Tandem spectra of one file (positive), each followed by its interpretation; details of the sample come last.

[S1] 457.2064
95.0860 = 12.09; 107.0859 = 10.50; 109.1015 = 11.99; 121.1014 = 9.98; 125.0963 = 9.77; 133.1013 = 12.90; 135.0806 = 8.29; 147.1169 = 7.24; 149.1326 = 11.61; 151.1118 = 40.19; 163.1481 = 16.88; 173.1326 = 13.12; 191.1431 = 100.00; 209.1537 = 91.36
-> The ion is C22H33O10+. Confidence 0.99. tR 304 s.
Annotated peaks: 95.0860 = C7H11+ | 107.0859 = C8H11+ | 109.1015 = C8H13+ | 121.1014 = C9H13+ | 125.0963 = C8H13O+ | 133.1013 = C10H13+ | 135.0806 = C9H11O+ | 147.1169 = C11H15+ | 149.1326 = C11H17+ | 151.1118 = C10H15O+ | 163.1481 = C12H19+ | 173.1326 = C13H17+ | 191.1431 = C13H19O+ | 209.1537 = C13H21O2+

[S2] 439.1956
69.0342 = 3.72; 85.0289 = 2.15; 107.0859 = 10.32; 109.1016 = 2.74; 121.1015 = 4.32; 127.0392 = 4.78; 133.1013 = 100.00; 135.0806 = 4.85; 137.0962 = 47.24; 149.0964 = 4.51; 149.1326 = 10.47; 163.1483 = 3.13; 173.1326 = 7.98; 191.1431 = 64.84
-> The ion is C22H31O9+. Confidence 0.94. tR 302 s.
Annotated peaks: 107.0859 = C8H11+ | 121.1015 = C9H13+ | 127.0392 = C6H7O3+ | 133.1013 = C10H13+ | 135.0806 = C9H11O+ | 137.0962 = C9H13O+ | 149.0964 = C10H13O+ | 149.1326 = C11H17+ | 173.1326 = C13H17+ | 191.1431 = C13H19O+

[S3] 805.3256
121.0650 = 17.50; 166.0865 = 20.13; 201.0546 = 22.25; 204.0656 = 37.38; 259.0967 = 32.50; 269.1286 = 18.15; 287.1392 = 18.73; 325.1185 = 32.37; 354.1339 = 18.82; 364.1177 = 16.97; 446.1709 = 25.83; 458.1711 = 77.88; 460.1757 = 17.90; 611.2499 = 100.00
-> Formula C41H48N4O13, ion [M+H]+. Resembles Ep-PxB-5 (C=CC1=C(C)C(=Cc2[nH]c(C3c4[nH]c(Cc5[nH]c(C=O)c(C)c5CCOC5OC(CO)C(O)C(O)C5O)c(C)c4C(=O)C3C(=O)OC)c(CCC(=O)O)c2C)NC1=O) but not peak for peak; possibly an isomer. tR 303 s.
Annotated peaks: 166.0865 = C9H12NO2+ | 204.0656 = C11H10NO3+ | 269.1286 = C16H17N2O2+ | 287.1392 = C16H19N2O3+ | 325.1185 = C18H17N2O4+ | 446.1709 = C25H24N3O5+ | 458.1711 = C26H24N3O5+

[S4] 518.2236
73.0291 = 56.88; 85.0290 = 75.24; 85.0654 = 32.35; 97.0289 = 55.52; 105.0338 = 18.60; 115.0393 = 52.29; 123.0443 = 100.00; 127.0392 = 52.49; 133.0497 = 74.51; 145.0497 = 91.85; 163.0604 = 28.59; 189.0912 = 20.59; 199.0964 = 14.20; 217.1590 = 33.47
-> C23H36NO12+; most likely C23H32O12 as [M+NH4]+. No structure assigned. Confidence 0.98. tR 300 s.
Annotated peaks: 73.0291 = C3H5O2+ | 85.0290 = C4H5O2+ | 85.0654 = C5H9O+ | 97.0289 = C5H5O2+ | 105.0338 = C7H5O+ | 115.0393 = C5H7O3+ | 123.0443 = C7H7O2+ | 127.0392 = C6H7O3+ | 133.0497 = C5H9O4+ | 145.0497 = C6H9O4+ | 163.0604 = C6H11O5+ | 189.0912 = C12H13O2+ | 199.0964 = C10H15O4+ | 217.1590 = C15H21O+

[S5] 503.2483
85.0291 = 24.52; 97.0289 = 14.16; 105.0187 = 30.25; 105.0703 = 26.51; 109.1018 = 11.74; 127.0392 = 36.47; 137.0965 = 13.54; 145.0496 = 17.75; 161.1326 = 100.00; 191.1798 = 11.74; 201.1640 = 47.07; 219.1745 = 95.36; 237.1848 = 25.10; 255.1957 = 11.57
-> The ion is C24H39O11+. Confidence 0.99. tR 298 s.
Annotated peaks: 85.0291 = C4H5O2+ | 97.0289 = C5H5O2+ | 105.0187 = C3H5O4+ | 105.0703 = C8H9+ | 109.1018 = C8H13+ | 127.0392 = C6H7O3+ | 137.0965 = C9H13O+ | 145.0496 = C6H9O4+ | 161.1326 = C12H17+ | 191.1798 = C14H23+ | 201.1640 = C15H21+ | 219.1745 = C15H23O+ | 237.1848 = C15H25O2+ | 255.1957 = C15H27O3+

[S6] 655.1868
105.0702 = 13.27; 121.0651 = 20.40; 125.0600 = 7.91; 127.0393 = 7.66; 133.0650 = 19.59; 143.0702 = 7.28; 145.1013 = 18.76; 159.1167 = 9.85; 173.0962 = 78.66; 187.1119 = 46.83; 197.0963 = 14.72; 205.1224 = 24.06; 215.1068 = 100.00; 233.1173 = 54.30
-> Ion formula probably C29H35O17+. Confidence 0.59. tR 300 s.
Annotated peaks: 105.0702 = C8H9+ | 121.0651 = C8H9O+ | 125.0600 = C7H9O2+ | 127.0393 = C6H7O3+ | 133.0650 = C9H9O+ | 143.0702 = C7H11O3+ | 145.1013 = C11H13+ | 159.1167 = C12H15+ | 173.0962 = C12H13O+ | 187.1119 = C13H15O+ | 197.0963 = C14H13O+ | 205.1224 = C13H17O2+ | 215.1068 = C14H15O2+ | 233.1173 = C14H17O3+

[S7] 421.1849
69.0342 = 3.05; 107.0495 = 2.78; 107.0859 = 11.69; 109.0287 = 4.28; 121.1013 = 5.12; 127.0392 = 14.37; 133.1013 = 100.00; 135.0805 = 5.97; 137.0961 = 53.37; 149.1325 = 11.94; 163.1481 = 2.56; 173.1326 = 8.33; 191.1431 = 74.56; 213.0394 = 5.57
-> The ion is C22H29O8+. Confidence 0.93. tR 302 s.
Annotated peaks: 107.0859 = C8H11+ | 109.0287 = C6H5O2+ | 121.1013 = C9H13+ | 127.0392 = C6H7O3+ | 133.1013 = C10H13+ | 135.0805 = C9H11O+ | 137.0961 = C9H13O+ | 149.1325 = C11H17+ | 173.1326 = C13H17+ | 191.1431 = C13H19O+ | 213.0394 = C9H9O6+

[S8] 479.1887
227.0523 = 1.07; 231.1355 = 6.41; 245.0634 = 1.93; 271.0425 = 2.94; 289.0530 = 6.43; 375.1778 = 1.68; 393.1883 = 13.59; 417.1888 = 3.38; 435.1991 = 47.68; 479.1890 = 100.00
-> C22H32NaO10+; most likely C22H32O10 as [M+Na]+. No structure assigned. Confidence 0.97. tR 301 s.
Annotated peaks: 231.1355 = C13H20NaO2+ | 245.0634 = C8H14NaO7+ | 271.0425 = C9H12NaO8+ | 289.0530 = C9H14NaO9+ (loss of C13H18O) | 393.1883 = C19H30NaO7+ (loss of C3H2O3) | 417.1888 = C21H30NaO7+ (loss of CH2O3) | 435.1991 = C21H32NaO8+ (loss of CO2) | 479.1890 = precursor
Structure candidates for C22H32O10 [M+Na]+, most likely first: 16% CC1=CC(=O)CC(C)(C)C1C=CC(C)OC1OC(COC(=O)CC(=O)O)C(O)C(O)C1O (in silico) | 84% none of these

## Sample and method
Species named by the depositors: Viridiplantae
Mass spectrometer: Orbitrap Fusion
Study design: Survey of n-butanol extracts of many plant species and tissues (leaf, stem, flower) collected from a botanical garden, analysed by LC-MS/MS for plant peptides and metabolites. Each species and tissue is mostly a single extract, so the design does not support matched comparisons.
Setting: botanical garden, adult live plants
Study: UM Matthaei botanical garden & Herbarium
